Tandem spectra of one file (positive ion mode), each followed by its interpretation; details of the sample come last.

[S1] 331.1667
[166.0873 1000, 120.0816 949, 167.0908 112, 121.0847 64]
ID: The ion is C18H23N2O4+. Likely class: Carboxylic acids and derivatives. Observed at 39 s.
Peak assignments: 120.0816 C8H10N+; 166.0873 C9H12NO2+

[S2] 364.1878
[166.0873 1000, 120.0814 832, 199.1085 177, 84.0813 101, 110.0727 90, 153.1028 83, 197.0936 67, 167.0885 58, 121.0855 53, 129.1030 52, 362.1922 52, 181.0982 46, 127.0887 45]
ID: Likely formula C18H25N3O5 ([M+H]+, ion C18H26N3O5+). Observed at 40 s.
Peak assignments: 84.0813 C5H10N+; 120.0814 C8H10N+; 129.1030 C6H13N2O+; 153.1028 C8H13N2O+; 166.0873 C9H12NO2+; 181.0982 C9H13N2O2+; 197.0936 C9H13N2O3+; 199.1085 C9H15N2O3+

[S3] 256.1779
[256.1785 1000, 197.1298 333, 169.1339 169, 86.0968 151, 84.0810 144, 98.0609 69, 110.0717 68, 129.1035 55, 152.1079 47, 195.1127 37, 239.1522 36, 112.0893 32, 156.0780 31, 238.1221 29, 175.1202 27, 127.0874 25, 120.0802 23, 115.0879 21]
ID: Likely formula C11H21N5O2 ([M+H]+, ion C11H22N5O2+). Likely class: Carboxylic acids and derivatives. Observed at 41 s.
Structure candidates for C11H21N5O2 [M+H]+, most likely first: 11% CC(C)C1NC(=O)C(CCCNC(=N)N)NC1=O (in silico); 89% something else
Peak assignments: 84.0810 C5H10N+; 86.0968 C5H12N+; 98.0609 C5H8NO+; 110.0717 C5H8N3+; 120.0802 C8H10N+; 127.0874 C6H11N2O+; 129.1035 C6H13N2O+; 152.1079 C9H14NO+; 156.0780 C6H10N3O2+; 169.1339 C9H17N2O+ loss of C2H5N3O; 175.1202 C6H15N4O2+ loss of C5H7N; 195.1127 C10H15N2O2+ loss of CH7N3; 197.1298 C10H17N2O2+ loss of CH5N3; 239.1522 C11H19N4O2+ loss of NH3; 256.1785 precursor

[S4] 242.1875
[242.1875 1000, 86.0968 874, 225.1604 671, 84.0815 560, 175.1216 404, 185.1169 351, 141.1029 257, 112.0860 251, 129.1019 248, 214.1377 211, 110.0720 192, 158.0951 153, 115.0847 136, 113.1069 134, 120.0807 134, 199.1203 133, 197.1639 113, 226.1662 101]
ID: Likely formula C12H23N3O2 ([M+H]+, ion C12H24N3O2+). Observed at 54 s.
Structure candidates for C12H23N3O2 [M+H]+, most likely first: 10% 3-(4-aminobutyl)-6-(2-methylpropyl)piperazine-2,5-dione, CC(C)CC1NC(=O)C(CCCCN)NC1=O; 3% 3-(4-aminobutyl)-6-[(2S)-butan-2-yl]piperazine-2,5-dione, CCC(C)C1NC(=O)C(CCCCN)NC1=O (in silico); 87% something else
Peak assignments: 84.0815 C5H10N+; 86.0968 C5H12N+; 110.0720 C5H8N3+; 113.1069 C6H13N2+; 120.0807 C8H10N+; 129.1019 C6H13N2O+; 141.1029 C7H13N2O+; 225.1604 C12H21N2O2+ loss of NH3; 242.1875 precursor

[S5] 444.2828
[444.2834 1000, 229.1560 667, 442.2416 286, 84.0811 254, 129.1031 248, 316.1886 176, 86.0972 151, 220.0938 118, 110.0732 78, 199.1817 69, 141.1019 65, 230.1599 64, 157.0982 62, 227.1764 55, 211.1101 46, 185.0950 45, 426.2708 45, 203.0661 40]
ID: Likely formula C20H37N5O6 ([M+H]+, ion C20H38N5O6+). Observed at 71 s.
Peak assignments: 84.0811 C5H10N+; 86.0972 C5H12N+; 129.1031 C6H13N2O+; 141.1019 C7H13N2O+; 157.0982 C7H13N2O2+; 199.1817 C11H23N2O+; 203.0661 C7H11N2O5+; 220.0938 C7H14N3O5+; 227.1764 C12H23N2O2+; 229.1560 C11H21N2O3+; 426.2708 C20H36N5O5+ loss of H2O; 444.2834 precursor

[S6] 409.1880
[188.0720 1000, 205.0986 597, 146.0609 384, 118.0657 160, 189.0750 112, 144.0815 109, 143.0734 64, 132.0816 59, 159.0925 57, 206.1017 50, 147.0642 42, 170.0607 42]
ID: The ion is C22H25N4O4+. Likely class: Indoles and derivatives. Observed at 73 s.
Peak assignments: 118.0657 C8H8N+; 132.0816 C9H10N+; 144.0815 C10H10N+; 146.0609 C9H8NO+; 159.0925 C10H11N2+; 170.0607 C11H8NO+; 188.0720 C11H10NO2+; 205.0986 C11H13N2O2+

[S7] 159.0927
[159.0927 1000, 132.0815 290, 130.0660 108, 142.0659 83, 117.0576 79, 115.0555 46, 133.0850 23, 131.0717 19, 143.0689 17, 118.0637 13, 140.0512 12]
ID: Likely formula C10H10N2 ([M+H]+, ion C10H11N2+). Likely class: Indoles and derivatives. Observed at 75 s.
Structure candidates for C10H10N2 [M+H]+, most likely first: 39% 1,2,3,4-tetrahydropyrrolo[2,3-b]indole, c1ccc2c3c([nH]c2c1)NCC3; 10% 3-(aziridin-2-yl)-1H-indole, c1ccc2c(C3CN3)c[nH]c2c1; 6% 2-(1H-indol-3-yl)ethanimine, N=CCc1c[nH]c2ccccc12; 45% something else
Peak assignments: 115.0555 C9H7+ loss of CH4N2; 117.0576 C8H7N+•; 130.0660 C9H8N+ loss of CH3N; 132.0815 C9H10N+ loss of HCN; 142.0659 C10H8N+ loss of NH3; 159.0927 precursor

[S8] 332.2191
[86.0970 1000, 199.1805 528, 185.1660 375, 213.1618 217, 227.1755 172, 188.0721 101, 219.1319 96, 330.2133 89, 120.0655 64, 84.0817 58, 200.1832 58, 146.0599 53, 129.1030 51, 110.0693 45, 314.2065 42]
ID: Likely formula C15H29N3O5 ([M+H]+, ion C15H30N3O5+). Likely class: Polypeptides. Observed at 79 s.
Structure candidates for C15H29N3O5 [M+H]+, most likely first: 26% Ile-Val-Thr, CCC(C)C(N)C(=O)NC(C(=O)NC(C(=O)O)C(C)O)C(C)C; 21% Leu-Val-Thr, CC(C)CC(N)C(=O)NC(C(=O)NC(C(=O)O)C(C)O)C(C)C; 53% something else
Peak assignments: 84.0817 C5H10N+; 86.0970 C5H12N+; 120.0655 C4H10NO3+; 129.1030 C6H13N2O+; 146.0599 C9H8NO+; 185.1660 C10H21N2O+; 199.1805 C11H23N2O+; 227.1755 C12H23N2O2+; 314.2065 C15H28N3O4+ loss of H2O

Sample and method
Species: Eggerthella lenta
Instrument: maXis
Preparation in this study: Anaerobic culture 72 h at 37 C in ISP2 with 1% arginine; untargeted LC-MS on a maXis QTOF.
Strain: CC75D52
Setting: anaerobic, 37 C
Method: maXis
Time: 72 h
Medium: ISP2 with 1% arginine
Study: UCSF E lenta cultures of 30 isolates
